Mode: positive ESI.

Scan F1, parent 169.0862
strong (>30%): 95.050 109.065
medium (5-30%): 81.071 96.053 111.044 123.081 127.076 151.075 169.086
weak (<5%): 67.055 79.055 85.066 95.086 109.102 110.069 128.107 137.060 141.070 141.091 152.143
The ion is C9H13O3+. Confidence 0.99. Elutes at 5.6 min.
Peak formulas, by exact mass: 169.086 = C9H13O3+ (precursor); 151.075 = C9H11O2+ (loss of H2O); 137.060 = C8H9O2+ (loss of CH4O); 127.076 = C7H11O2+ (loss of C2H2O); 111.044 = C6H7O2+ (loss of C3H6O); 109.065 = C7H9O+ (loss of C2H4O2); 95.086 = C7H11+ (loss of C2H2O3); 95.050 = C6H7O+ (loss of C3H6O2); 85.066 = C5H9O+ (loss of C4H4O2); 81.071 = C6H9+ (loss of C3H4O3)

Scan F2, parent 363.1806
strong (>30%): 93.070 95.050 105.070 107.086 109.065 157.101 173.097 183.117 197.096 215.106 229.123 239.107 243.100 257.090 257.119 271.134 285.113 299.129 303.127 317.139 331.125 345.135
Ion C20H27O6+, likely [M+H]+ of C20H26O6; structure open. Confidence 0.94. Elutes at 5.6 min.
Peak formulas, by exact mass: 317.139 = C18H21O5+ (loss of C2H6O); 299.129 = C18H19O4+ (loss of C2H8O2); 285.113 = C17H17O4+ (loss of C3H10O2); 271.134 = C17H19O3+ (loss of C3H8O3); 257.119 = C16H17O3+ (loss of C4H10O3); 229.123 = C15H17O2+ (loss of C5H10O4); 197.096 = C14H13O+ (loss of C6H14O5); 183.117 = C14H15+ (loss of C6H12O6); 173.097 = C12H13O+ (loss of C8H14O5); 157.101 = C12H13+; 109.065 = C7H9O+; 107.086 = C8H11+; 105.070 = C8H9+; 95.050 = C6H7O+; 93.070 = C7H9+

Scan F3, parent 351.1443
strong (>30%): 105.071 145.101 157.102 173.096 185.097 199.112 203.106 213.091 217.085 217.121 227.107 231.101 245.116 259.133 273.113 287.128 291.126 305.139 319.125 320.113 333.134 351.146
The ion is C18H23O7+. Confidence 0.96. Elutes at 5.7 min.
Peak formulas, by exact mass: 351.146 = C18H23O7+ (precursor); 333.134 = C18H21O6+ (loss of H2O); 305.139 = C17H21O5+ (loss of CH2O2); 287.128 = C17H19O4+ (loss of CH2O2 + H2O); 273.113 = C16H17O4+ (loss of C2H6O3); 259.133 = C16H19O3+ (loss of C2H4O4); 231.101 = C14H15O3+ (loss of C4H8O4); 227.107 = C15H15O2+ (loss of C3H8O5); 213.091 = C14H13O2+ (loss of C4H10O5); 199.112 = C14H15O+ (loss of C4H8O6); 185.097 = C13H13O+ (loss of C5H10O6); 173.096 = C12H13O+ (loss of C6H10O6); 157.102 = C12H13+ (loss of C6H10O7); 145.101 = C11H13+; 105.071 = C8H9+

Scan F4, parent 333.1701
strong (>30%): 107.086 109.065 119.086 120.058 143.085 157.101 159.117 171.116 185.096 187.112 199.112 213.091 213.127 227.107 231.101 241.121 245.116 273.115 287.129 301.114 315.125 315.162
Ion C19H25O5+, likely [M+H]+ of C19H24O5; structure open. Confidence 0.95. Elutes at 5.8 min.
Peak formulas, by exact mass: 315.162 = C19H23O4+ (loss of H2O); 287.129 = C17H19O4+ (loss of C2H6O); 273.115 = C16H17O4+ (loss of C3H8O); 227.107 = C15H15O2+ (loss of C4H10O3); 213.091 = C14H13O2+ (loss of C5H12O3); 199.112 = C14H15O+ (loss of C5H10O4); 187.112 = C13H15O+ (loss of C6H10O4); 185.096 = C13H13O+ (loss of C6H12O4); 159.117 = C12H15+ (loss of C7H10O5); 157.101 = C12H13+ (loss of C7H12O5); 143.085 = C11H11+ (loss of C8H14O5); 120.058 = C8H8O+•; 119.086 = C9H11+; 109.065 = C7H9O+; 107.086 = C8H11+

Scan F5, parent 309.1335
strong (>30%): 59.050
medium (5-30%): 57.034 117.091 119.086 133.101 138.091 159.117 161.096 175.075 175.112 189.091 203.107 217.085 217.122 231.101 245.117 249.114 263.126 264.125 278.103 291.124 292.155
Ion C16H21O6+, likely [M+H]+ of C16H20O6; structure open. Confidence 0.91. Elutes at 5.8 min.
Peak formulas, by exact mass: 291.124 = C16H19O5+ (loss of H2O); 249.114 = C14H17O4+ (loss of C2H4O2); 245.117 = C15H17O3+ (loss of CH2O2 + H2O); 231.101 = C14H15O3+ (loss of C2H6O3); 217.122 = C14H17O2+ (loss of C2H4O4); 203.107 = C13H15O2+ (loss of C3H6O4); 189.091 = C12H13O2+ (loss of C4H8O4); 175.112 = C12H15O+ (loss of C4H6O5); 175.075 = C11H11O2+ (loss of C5H10O4); 161.096 = C11H13O+ (loss of C5H8O5); 159.117 = C12H15+ (loss of C4H6O6); 119.086 = C9H11+ (loss of C7H10O6); 117.091 = C6H13O2+ (loss of C10H8O4); 59.050 = C3H7O+; 57.034 = C3H5O+

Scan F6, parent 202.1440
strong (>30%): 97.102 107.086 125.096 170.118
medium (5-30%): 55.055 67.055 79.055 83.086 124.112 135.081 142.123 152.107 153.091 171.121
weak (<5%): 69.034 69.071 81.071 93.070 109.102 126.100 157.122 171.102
Ion C10H20NO3+, likely [M+H]+ of C10H19NO3; structure open. Class: Fatty Acyls. Confidence 0.99. Elutes at 6.0 min.
Peak formulas, by exact mass: 171.102 = C9H15O3+ (loss of CH5N); 170.118 = C9H16NO2+ (loss of CH4O); 153.091 = C9H13O2+ (loss of CH7NO); 152.107 = C9H14NO+ (loss of CH6O2); 142.123 = C8H16NO+ (loss of C2H4O2); 135.081 = C9H11O+ (loss of CH9NO2); 125.096 = C8H13O+ (loss of C2H7NO2); 124.112 = C8H14N+ (loss of C2H6O3); 107.086 = C8H11+ (loss of C2H9NO3); 97.102 = C7H13+ (loss of C3H7NO3); 93.070 = C7H9+ (loss of C3H11NO3); 83.086 = C6H11+ (loss of C4H9NO3); 81.071 = C6H9+ (loss of C4H11NO3); 79.055 = C6H7+ (loss of C4H13NO3); 67.055 = C5H7+ (loss of C5H13NO3); 55.055 = C4H7+ (loss of C6H13NO3)
Ranked candidates for C10H19NO3 [M+H]+: 42% methyl 9-amino-9-oxononanoate, COC(=O)CCCCCCCC(N)=O; 3% 10-amino-10-oxodecanoic acid, NC(=O)CCCCCCCCC(=O)O; 3% 8-amino-3,6-dimethyl-8-oxooctanoic acid, CC(CCC(C)CC(=O)O)CC(N)=O; 52% other

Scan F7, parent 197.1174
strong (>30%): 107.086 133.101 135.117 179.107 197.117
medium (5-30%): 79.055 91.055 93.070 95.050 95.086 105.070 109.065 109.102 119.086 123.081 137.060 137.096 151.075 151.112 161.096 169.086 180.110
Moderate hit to Loliolide, CC1(C)CC(O)CC2(C)OC(=O)C=C12; C11H16O3 as [M+H]+. The formula is firmer than the structure. Belongs to Organoheterocyclic compounds / Benzofurans. Elutes at 6.1 min.
Peak formulas, by exact mass: 197.117 = C11H17O3+ (precursor); 179.107 = C11H15O2+ (loss of H2O); 161.096 = C11H13O+ (loss of 2 H2O); 151.112 = C10H15O+ (loss of CH2O2); 151.075 = C9H11O2+ (loss of C2H6O); 137.096 = C9H13O+ (loss of C2H4O2); 137.060 = C8H9O2+ (loss of C3H8O); 135.117 = C10H15+ (loss of CH2O3); 119.086 = C9H11+ (loss of C2H6O3); 109.102 = C8H13+ (loss of C3H4O3); 109.065 = C7H9O+ (loss of C4H8O2); 107.086 = C8H11+ (loss of C3H6O3); 105.070 = C8H9+ (loss of C3H8O3); 95.086 = C7H11+ (loss of C4H6O3); 95.050 = C6H7O+ (loss of C5H10O2); 93.070 = C7H9+ (loss of C4H8O3); 91.055 = C7H7+ (loss of C4H10O3); 79.055 = C6H7+ (loss of C5H10O3)

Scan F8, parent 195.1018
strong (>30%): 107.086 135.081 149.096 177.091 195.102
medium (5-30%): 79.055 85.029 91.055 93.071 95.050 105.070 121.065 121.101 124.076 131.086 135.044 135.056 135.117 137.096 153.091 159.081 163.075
The ion is C11H15O3+. Confidence 1.00. Elutes at 6.1 min.
Peak formulas, by exact mass: 195.102 = C11H15O3+ (precursor); 177.091 = C11H13O2+ (loss of H2O); 163.075 = C10H11O2+ (loss of CH4O); 159.081 = C11H11O+ (loss of 2 H2O); 153.091 = C9H13O2+ (loss of C2H2O); 149.096 = C10H13O+ (loss of CH2O2); 137.096 = C9H13O+ (loss of C2H2O2); 135.081 = C9H11O+ (loss of C2H4O2); 135.044 = C8H7O2+ (loss of C3H8O); 131.086 = C10H11+ (loss of CH2O2 + H2O); 121.065 = C8H9O+ (loss of C3H6O2); 107.086 = C8H11+ (loss of C3H4O3); 105.070 = C8H9+ (loss of C3H6O3); 95.050 = C6H7O+ (loss of C5H8O2); 93.071 = C7H9+ (loss of C4H6O3); 91.055 = C7H7+ (loss of C4H8O3); 85.029 = C4H5O2+ (loss of C7H10O); 79.055 = C6H7+ (loss of C5H8O3)

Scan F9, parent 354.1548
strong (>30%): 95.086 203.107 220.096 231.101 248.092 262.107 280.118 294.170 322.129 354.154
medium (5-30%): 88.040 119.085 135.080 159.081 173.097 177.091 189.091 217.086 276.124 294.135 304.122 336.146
Tentative composition C17H24NO7+. Confidence 0.81. Elutes at 6.2 min.
Peak formulas, by exact mass: 354.154 = C17H24NO7+ (precursor); 336.146 = C17H22NO6+ (loss of H2O); 322.129 = C16H20NO6+ (loss of CH4O); 294.135 = C15H20NO5+ (loss of C2H4O2); 280.118 = C14H18NO5+ (loss of C3H6O2); 276.124 = C15H18NO4+ (loss of C2H6O3); 262.107 = C14H16NO4+ (loss of C3H8O3); 248.092 = C13H14NO4+ (loss of C4H10O3); 231.101 = C14H15O3+ (loss of C3H9NO4); 220.096 = C12H14NO3+ (loss of C5H10O4); 217.086 = C13H13O3+ (loss of C4H11NO4); 203.107 = C13H15O2+ (loss of C4H9NO5); 189.091 = C12H13O2+ (loss of C5H11NO5); 177.091 = C11H13O2+ (loss of C6H11NO5); 173.097 = C12H13O+ (loss of C5H11NO6); 159.081 = C11H11O+ (loss of C6H13NO6); 135.080 = C9H11O+; 119.085 = C9H11+; 95.086 = C7H11+

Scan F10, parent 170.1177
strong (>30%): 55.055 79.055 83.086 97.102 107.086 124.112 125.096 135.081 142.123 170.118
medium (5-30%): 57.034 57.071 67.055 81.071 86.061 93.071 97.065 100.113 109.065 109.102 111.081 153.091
The ion is C9H16NO2+. May be an in-source fragment. Confidence 1.00. Elutes at 6.2 min.
Peak formulas, by exact mass: 170.118 = C9H16NO2+ (precursor); 153.091 = C9H13O2+ (loss of NH3); 142.123 = C8H16NO+ (loss of CO); 135.081 = C9H11O+ (loss of H2O + NH3); 125.096 = C8H13O+ (loss of CH3NO); 124.112 = C8H14N+ (loss of CH2O2); 111.081 = C7H11O+ (loss of C2H5NO); 109.102 = C8H13+ (loss of CH3NO2); 109.065 = C7H9O+ (loss of C2H7NO); 107.086 = C8H11+ (loss of CH5NO2); 100.113 = C6H14N+ (loss of C3H2O2); 97.102 = C7H13+ (loss of C2H3NO2); 97.065 = C6H9O+ (loss of C3H7NO); 93.071 = C7H9+ (loss of C2H7NO2); 86.061 = C4H8NO+ (loss of C5H8O); 83.086 = C6H11+ (loss of C3H5NO2); 81.071 = C6H9+ (loss of C3H7NO2); 79.055 = C6H7+ (loss of C3H9NO2); 67.055 = C5H7+ (loss of C4H9NO2); 57.071 = C4H9+ (loss of C5H7NO2); 57.034 = C3H5O+ (loss of C6H11NO); 55.055 = C4H7+ (loss of C5H9NO2)

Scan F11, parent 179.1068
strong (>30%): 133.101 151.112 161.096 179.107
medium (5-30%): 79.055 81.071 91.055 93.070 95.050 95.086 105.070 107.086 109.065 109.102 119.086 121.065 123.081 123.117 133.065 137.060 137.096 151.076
The ion is C11H15O2+. Confidence 1.00. Elutes at 6.2 min.
Peak formulas, by exact mass: 179.107 = C11H15O2+ (precursor); 161.096 = C11H13O+ (loss of H2O); 151.112 = C10H15O+ (loss of CO); 151.076 = C9H11O2+ (loss of C2H4); 137.096 = C9H13O+ (loss of C2H2O); 137.060 = C8H9O2+ (loss of C3H6); 133.065 = C9H9O+ (loss of C2H6O); 123.117 = C9H15+ (loss of C2O2); 121.065 = C8H9O+ (loss of C3H6O); 119.086 = C9H11+ (loss of C2H4O2); 109.102 = C8H13+ (loss of C3H2O2); 109.065 = C7H9O+ (loss of C4H6O); 107.086 = C8H11+ (loss of C3H4O2); 105.070 = C8H9+ (loss of C3H6O2); 95.086 = C7H11+ (loss of C4H4O2); 95.050 = C6H7O+ (loss of C5H8O); 93.070 = C7H9+ (loss of C4H6O2); 91.055 = C7H7+ (loss of C4H8O2); 81.071 = C6H9+ (loss of C5H6O2); 79.055 = C6H7+ (loss of C5H8O2)

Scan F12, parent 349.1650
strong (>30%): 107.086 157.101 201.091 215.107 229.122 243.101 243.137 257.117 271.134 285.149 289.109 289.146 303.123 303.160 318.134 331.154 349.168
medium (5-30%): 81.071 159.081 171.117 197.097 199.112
The ion is C19H25O6+. Confidence 1.00. Elutes at 6.3 min.
Peak formulas, by exact mass: 349.168 = C19H25O6+ (precursor); 331.154 = C19H23O5+ (loss of H2O); 303.160 = C18H23O4+ (loss of CH2O2); 303.123 = C17H19O5+ (loss of C2H6O); 289.146 = C17H21O4+ (loss of C2H4O2); 289.109 = C16H17O5+ (loss of C3H8O); 285.149 = C18H21O3+ (loss of CH2O2 + H2O); 271.134 = C17H19O3+ (loss of C2H6O3); 243.101 = C15H15O3+ (loss of C4H10O3); 215.107 = C14H15O2+ (loss of C5H10O4); 201.091 = C13H13O2+ (loss of C6H12O4); 199.112 = C14H15O+ (loss of C5H10O5); 197.097 = C14H13O+ (loss of C5H12O5); 171.117 = C13H15+ (loss of C6H10O6); 159.081 = C11H11O+ (loss of C8H14O5); 157.101 = C12H13+ (loss of C7H12O6); 107.086 = C8H11+; 81.071 = C6H9+

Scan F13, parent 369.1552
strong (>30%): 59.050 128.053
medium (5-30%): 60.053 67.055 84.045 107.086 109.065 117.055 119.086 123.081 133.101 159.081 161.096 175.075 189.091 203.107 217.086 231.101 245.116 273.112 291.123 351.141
Ion C18H25O8+, likely [M+H]+ of C18H24O8; structure open. Confidence 0.90. Elutes at 6.3 min.
Peak formulas, by exact mass: 291.123 = C16H19O5+ (loss of C2H6O3); 273.112 = C16H17O4+ (loss of C2H8O4); 217.086 = C13H13O3+ (loss of C5H12O5); 203.107 = C13H15O2+ (loss of C5H10O6); 189.091 = C12H13O2+ (loss of C6H12O6); 175.075 = C11H11O2+ (loss of C7H14O6); 161.096 = C11H13O+; 159.081 = C11H11O+; 119.086 = C9H11+; 117.055 = C5H9O3+; 109.065 = C7H9O+; 107.086 = C8H11+; 67.055 = C5H7+; 59.050 = C3H7O+

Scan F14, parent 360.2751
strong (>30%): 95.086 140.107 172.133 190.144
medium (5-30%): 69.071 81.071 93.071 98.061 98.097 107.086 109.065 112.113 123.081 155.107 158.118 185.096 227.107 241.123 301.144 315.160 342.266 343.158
Ion C19H38NO5+, likely [M+H]+ of C19H37NO5; structure open. Confidence 0.97. Elutes at 6.3 min.
Peak formulas, by exact mass: 342.266 = C19H36NO4+ (loss of H2O); 190.144 = C9H20NO3+ (loss of C10H18O2); 172.133 = C9H18NO2+ (loss of C10H20O3); 158.118 = C8H16NO2+; 155.107 = C9H15O2+; 140.107 = C8H14NO+; 112.113 = C7H14N+; 109.065 = C7H9O+; 107.086 = C8H11+; 98.097 = C6H12N+; 98.061 = C5H8NO+; 95.086 = C7H11+; 93.071 = C7H9+; 81.071 = C6H9+; 69.071 = C5H9+

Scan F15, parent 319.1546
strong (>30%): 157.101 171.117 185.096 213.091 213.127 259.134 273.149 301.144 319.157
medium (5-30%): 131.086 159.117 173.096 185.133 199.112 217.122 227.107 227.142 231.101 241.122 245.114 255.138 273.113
The ion is C18H23O5+. Confidence 1.00. Elutes at 6.4 min.
Peak formulas, by exact mass: 319.157 = C18H23O5+ (precursor); 301.144 = C18H21O4+ (loss of H2O); 273.149 = C17H21O3+ (loss of CH2O2); 273.113 = C16H17O4+ (loss of C2H6O); 259.134 = C16H19O3+ (loss of C2H4O2); 255.138 = C17H19O2+ (loss of CH2O2 + H2O); 241.122 = C16H17O2+ (loss of C2H6O3); 231.101 = C14H15O3+ (loss of C4H8O2); 227.107 = C15H15O2+ (loss of C3H8O3); 213.127 = C15H17O+ (loss of C3H6O4); 199.112 = C14H15O+ (loss of C4H8O4); 185.133 = C14H17+ (loss of C4H6O5); 185.096 = C13H13O+ (loss of C5H10O4); 173.096 = C12H13O+ (loss of C6H10O4); 171.117 = C13H15+ (loss of C5H8O5); 159.117 = C12H15+ (loss of C6H8O5); 157.101 = C12H13+ (loss of C6H10O5); 131.086 = C10H11+ (loss of C8H12O5)

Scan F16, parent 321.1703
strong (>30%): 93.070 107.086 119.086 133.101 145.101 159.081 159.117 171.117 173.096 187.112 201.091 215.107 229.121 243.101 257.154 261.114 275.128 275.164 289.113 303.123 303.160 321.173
Ion C18H25O5+, likely [M+H]+ of C18H24O5; structure open. Confidence 0.83. Elutes at 6.4 min.
Peak formulas, by exact mass: 321.173 = C18H25O5+ (precursor); 303.160 = C18H23O4+ (loss of H2O); 275.164 = C17H23O3+ (loss of CH2O2); 275.128 = C16H19O4+ (loss of C2H6O); 261.114 = C15H17O4+ (loss of C3H8O); 257.154 = C17H21O2+ (loss of CH2O2 + H2O); 215.107 = C14H15O2+ (loss of C4H10O3); 201.091 = C13H13O2+ (loss of C5H12O3); 187.112 = C13H15O+ (loss of C5H10O4); 173.096 = C12H13O+ (loss of C6H12O4); 171.117 = C13H15+ (loss of C5H10O5); 159.117 = C12H15+ (loss of C6H10O5); 159.081 = C11H11O+ (loss of C7H14O4); 145.101 = C11H13+ (loss of C7H12O5); 119.086 = C9H11+; 107.086 = C8H11+; 93.070 = C7H9+

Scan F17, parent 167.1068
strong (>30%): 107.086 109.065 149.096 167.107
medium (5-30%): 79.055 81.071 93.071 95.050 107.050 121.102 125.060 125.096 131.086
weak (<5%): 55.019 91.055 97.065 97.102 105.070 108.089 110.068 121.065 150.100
The ion is C10H15O2+. Confidence 1.00. Elutes at 6.4 min.
Peak formulas, by exact mass: 167.107 = C10H15O2+ (precursor); 149.096 = C10H13O+ (loss of H2O); 131.086 = C10H11+ (loss of 2 H2O); 125.096 = C8H13O+ (loss of C2H2O); 125.060 = C7H9O2+ (loss of C3H6); 121.065 = C8H9O+ (loss of C2H6O); 109.065 = C7H9O+ (loss of C3H6O); 107.086 = C8H11+ (loss of C2H4O2); 107.050 = C7H7O+ (loss of C3H8O); 105.070 = C8H9+ (loss of C2H6O2); 97.102 = C7H13+ (loss of C3H2O2); 97.065 = C6H9O+ (loss of C4H6O); 95.050 = C6H7O+ (loss of C4H8O); 93.071 = C7H9+ (loss of C3H6O2); 91.055 = C7H7+ (loss of C3H8O2); 81.071 = C6H9+ (loss of C4H6O2); 79.055 = C6H7+ (loss of C4H8O2); 55.019 = C3H3O+ (loss of C7H12O)

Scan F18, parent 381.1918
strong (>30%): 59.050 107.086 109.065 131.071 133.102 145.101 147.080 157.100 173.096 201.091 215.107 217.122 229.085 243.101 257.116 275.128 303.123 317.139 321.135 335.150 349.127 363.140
Ion C20H29O7+, likely [M+H]+ of C20H28O7; structure open. Confidence 0.96. Elutes at 6.5 min.
Peak formulas, by exact mass: 335.150 = C18H23O6+ (loss of C2H6O); 321.135 = C17H21O6+ (loss of C3H8O); 317.139 = C18H21O5+ (loss of C2H8O2); 303.123 = C17H19O5+ (loss of C3H10O2); 275.128 = C16H19O4+ (loss of C4H10O3); 217.122 = C14H17O2+ (loss of C6H12O5); 215.107 = C14H15O2+ (loss of C6H14O5); 201.091 = C13H13O2+ (loss of C7H16O5); 173.096 = C12H13O+; 147.080 = C10H11O+; 145.101 = C11H13+; 131.071 = C6H11O3+; 109.065 = C7H9O+; 107.086 = C8H11+; 59.050 = C3H7O+

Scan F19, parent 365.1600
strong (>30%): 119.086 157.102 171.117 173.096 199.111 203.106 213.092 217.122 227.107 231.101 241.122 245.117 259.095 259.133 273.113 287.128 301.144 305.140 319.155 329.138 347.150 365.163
Ion C19H25O7+, likely [M+H]+ of C19H24O7; structure open. Confidence 0.91. Elutes at 6.5 min.
Peak formulas, by exact mass: 365.163 = C19H25O7+ (precursor); 347.150 = C19H23O6+ (loss of H2O); 329.138 = C19H21O5+ (loss of 2 H2O); 319.155 = C18H23O5+ (loss of CH2O2); 305.140 = C17H21O5+ (loss of C2H4O2); 301.144 = C18H21O4+ (loss of CH2O2 + H2O); 287.128 = C17H19O4+ (loss of C2H6O3); 273.113 = C16H17O4+ (loss of C3H8O3); 259.133 = C16H19O3+ (loss of C3H6O4); 245.117 = C15H17O3+ (loss of C4H8O4); 241.122 = C16H17O2+ (loss of C3H8O5); 227.107 = C15H15O2+ (loss of C4H10O5); 213.092 = C14H13O2+ (loss of C5H12O5); 199.111 = C14H15O+ (loss of C5H10O6); 171.117 = C13H15+ (loss of C6H10O7); 157.102 = C12H13+; 119.086 = C9H11+

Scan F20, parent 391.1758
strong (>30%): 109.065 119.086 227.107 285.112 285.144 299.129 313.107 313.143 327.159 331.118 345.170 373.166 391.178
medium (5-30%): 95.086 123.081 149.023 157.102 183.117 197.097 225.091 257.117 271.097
Ion C21H27O7+, likely [M+H]+ of C21H26O7; structure open. Confidence 0.96. Elutes at 6.5 min.
Peak formulas, by exact mass: 391.178 = C21H27O7+ (precursor); 373.166 = C21H25O6+ (loss of H2O); 345.170 = C20H25O5+ (loss of CH2O2); 331.118 = C18H19O6+ (loss of C3H8O); 327.159 = C20H23O4+ (loss of CH2O2 + H2O); 313.143 = C19H21O4+ (loss of C2H6O3); 313.107 = C18H17O5+ (loss of C3H10O2); 299.129 = C18H19O4+ (loss of C3H8O3); 285.112 = C17H17O4+ (loss of C4H10O3); 271.097 = C16H15O4+ (loss of C5H12O3); 257.117 = C16H17O3+ (loss of C5H10O4); 227.107 = C15H15O2+ (loss of C6H12O5); 225.091 = C15H13O2+ (loss of C6H14O5); 197.097 = C14H13O+ (loss of C7H14O6); 183.117 = C14H15+; 157.102 = C12H13+; 149.023 = C8H5O3+; 119.086 = C9H11+; 109.065 = C7H9O+; 95.086 = C7H11+
Ranked candidates for C21H26O7 [M+H]+: 10% Salvinorin B, COC(=O)C1CC(O)C(=O)C2C1(C)CCC1C(=O)OC(c3ccoc3)CC12C; 90% other

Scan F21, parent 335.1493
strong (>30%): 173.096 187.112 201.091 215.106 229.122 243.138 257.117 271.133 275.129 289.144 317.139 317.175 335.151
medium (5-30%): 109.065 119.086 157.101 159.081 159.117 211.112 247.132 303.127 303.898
The ion is C18H23O6+. Confidence 1.00. Elutes at 6.5 min.
Peak formulas, by exact mass: 335.151 = C18H23O6+ (precursor); 317.139 = C18H21O5+ (loss of H2O); 289.144 = C17H21O4+ (loss of CH2O2); 275.129 = C16H19O4+ (loss of C2H4O2); 271.133 = C17H19O3+ (loss of CH2O2 + H2O); 243.138 = C16H19O2+ (loss of C2H4O4); 229.122 = C15H17O2+ (loss of C3H6O4); 215.106 = C14H15O2+ (loss of C4H8O4); 211.112 = C15H15O+ (loss of C3H8O5); 201.091 = C13H13O2+ (loss of C5H10O4); 187.112 = C13H15O+ (loss of C5H8O5); 173.096 = C12H13O+ (loss of C6H10O5); 159.117 = C12H15+ (loss of C6H8O6); 159.081 = C11H11O+ (loss of C7H12O5); 157.101 = C12H13+ (loss of C6H10O6); 119.086 = C9H11+; 109.065 = C7H9O+

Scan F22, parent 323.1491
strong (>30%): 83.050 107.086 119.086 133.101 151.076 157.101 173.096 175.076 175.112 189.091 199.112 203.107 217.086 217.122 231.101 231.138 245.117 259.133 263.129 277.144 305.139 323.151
Ion C17H23O6+, likely [M+H]+ of C17H22O6; structure open. Confidence 0.90. Elutes at 6.5 min.
Peak formulas, by exact mass: 323.151 = C17H23O6+ (precursor); 305.139 = C17H21O5+ (loss of H2O); 277.144 = C16H21O4+ (loss of CH2O2); 263.129 = C15H19O4+ (loss of C2H4O2); 259.133 = C16H19O3+ (loss of CH2O2 + H2O); 245.117 = C15H17O3+ (loss of C2H6O3); 231.138 = C15H19O2+ (loss of C2H4O4); 231.101 = C14H15O3+ (loss of C3H8O3); 217.122 = C14H17O2+ (loss of C3H6O4); 217.086 = C13H13O3+ (loss of C4H10O3); 203.107 = C13H15O2+ (loss of C4H8O4); 199.112 = C14H15O+ (loss of C3H8O5); 189.091 = C12H13O2+ (loss of C5H10O4); 175.112 = C12H15O+ (loss of C5H8O5); 175.076 = C11H11O2+ (loss of C6H12O4); 173.096 = C12H13O+ (loss of C5H10O5); 157.101 = C12H13+ (loss of C5H10O6); 151.076 = C9H11O2+ (loss of C8H12O4); 119.086 = C9H11+; 107.086 = C8H11+; 83.050 = C5H7O+

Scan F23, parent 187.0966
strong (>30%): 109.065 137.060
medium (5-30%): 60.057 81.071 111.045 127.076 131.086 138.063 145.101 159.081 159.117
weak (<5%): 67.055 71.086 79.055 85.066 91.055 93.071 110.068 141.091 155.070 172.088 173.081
Ion C9H15O4+, likely [M+H]+ of C9H14O4; structure open. Confidence 0.94. Elutes at 6.6 min.
Peak formulas, by exact mass: 155.070 = C8H11O3+ (loss of CH4O); 141.091 = C8H13O2+ (loss of CH2O2); 137.060 = C8H9O2+ (loss of CH6O2); 127.076 = C7H11O2+ (loss of C2H4O2); 111.045 = C6H7O2+ (loss of C3H8O2); 109.065 = C7H9O+ (loss of C2H6O3); 91.055 = C7H7+ (loss of C2H8O4); 81.071 = C6H9+ (loss of C3H6O4)

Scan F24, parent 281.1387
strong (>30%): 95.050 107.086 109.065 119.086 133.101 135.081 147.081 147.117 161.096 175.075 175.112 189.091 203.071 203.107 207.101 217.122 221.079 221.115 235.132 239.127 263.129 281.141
The ion is C15H21O5+. Confidence 1.00. Elutes at 6.6 min.
Peak formulas, by exact mass: 281.141 = C15H21O5+ (precursor); 263.129 = C15H19O4+ (loss of H2O); 217.122 = C14H17O2+ (loss of CH2O2 + H2O); 203.107 = C13H15O2+ (loss of C2H6O3); 203.071 = C12H11O3+ (loss of C3H10O2); 189.091 = C12H13O2+ (loss of C3H8O3); 175.112 = C12H15O+ (loss of C3H6O4); 175.075 = C11H11O2+ (loss of C4H10O3); 161.096 = C11H13O+ (loss of C4H8O4); 147.117 = C11H15+ (loss of C4H6O5); 147.081 = C10H11O+ (loss of C5H10O4); 135.081 = C9H11O+ (loss of C6H10O4); 119.086 = C9H11+ (loss of C6H10O5); 109.065 = C7H9O+ (loss of C8H12O4); 107.086 = C8H11+ (loss of C7H10O5); 95.050 = C6H7O+ (loss of C9H14O4)

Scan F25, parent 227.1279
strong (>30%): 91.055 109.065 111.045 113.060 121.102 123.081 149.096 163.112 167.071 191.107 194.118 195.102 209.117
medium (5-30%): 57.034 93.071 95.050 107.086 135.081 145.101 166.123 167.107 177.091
Ion C12H19O4+, likely [M+H]+ of C12H18O4; structure open. Confidence 0.95. Elutes at 6.6 min.
Peak formulas, by exact mass: 195.102 = C11H15O3+ (loss of CH4O); 191.107 = C12H15O2+ (loss of 2 H2O); 177.091 = C11H13O2+ (loss of CH6O2); 167.107 = C10H15O2+ (loss of C2H4O2); 167.071 = C9H11O3+ (loss of C3H8O); 163.112 = C11H15O+ (loss of CH2O2 + H2O); 149.096 = C10H13O+ (loss of C2H6O3); 145.101 = C11H13+ (loss of CH6O4); 135.081 = C9H11O+ (loss of C3H8O3); 113.060 = C6H9O2+ (loss of C6H10O2); 111.045 = C6H7O2+ (loss of C6H12O2); 109.065 = C7H9O+ (loss of C5H10O3); 107.086 = C8H11+ (loss of C4H8O4); 95.050 = C6H7O+ (loss of C6H12O3); 93.071 = C7H9+ (loss of C5H10O4); 91.055 = C7H7+ (loss of C5H12O4); 57.034 = C3H5O+ (loss of C9H14O3)

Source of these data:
Source given for the study: environmental samples
Sample: method: laboratory 12; extract: PPL solid-phase extraction; material: marine dissolved organic matter, PPL extract
Dataset: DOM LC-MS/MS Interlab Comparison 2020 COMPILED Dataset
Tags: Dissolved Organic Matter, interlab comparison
